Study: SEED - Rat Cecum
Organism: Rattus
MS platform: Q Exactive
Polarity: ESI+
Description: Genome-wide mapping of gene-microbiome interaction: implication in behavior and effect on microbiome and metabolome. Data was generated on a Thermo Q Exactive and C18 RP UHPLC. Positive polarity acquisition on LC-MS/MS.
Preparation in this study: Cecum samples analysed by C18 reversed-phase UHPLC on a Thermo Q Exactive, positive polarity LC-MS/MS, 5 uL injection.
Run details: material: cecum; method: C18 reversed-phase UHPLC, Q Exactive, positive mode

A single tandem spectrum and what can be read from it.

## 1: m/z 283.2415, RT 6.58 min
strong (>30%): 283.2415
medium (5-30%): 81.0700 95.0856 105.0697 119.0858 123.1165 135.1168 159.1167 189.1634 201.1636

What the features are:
1 (283.2415): Best ion formula, uncertain: C21H31+.
Structure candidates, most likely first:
C#CC1CC2(C)CCCC2C2CC=C3CCCCC3(C)C12 as [M+H]+ (0.08)
Allylestrenol, C=CCC1(O)CCC2C3CCC4=CCCCC4C3CCC21C as [M+H-H2O]+ (0.08)
CC(C=CC1=C(C)CCCC1(C)C)=CC=C1C=C(C)CC1 as [M+H]+ (0.07)
C=C(C)C1CCC2(C)C(=C(C)C=C3CCC4CCC32C4)C1 as [M+H]+ (0.03)
not listed (0.74)
Peaks:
283.2415: C21H31+ precursor
201.1636: C15H21+ (loss of C6H10)
189.1634: C14H21+ (loss of C7H10)
159.1167: C12H15+
135.1168: C10H15+
123.1165: C9H15+
119.0858: C9H11+
105.0697: C8H9+
95.0856: C7H11+
81.0700: C6H9+
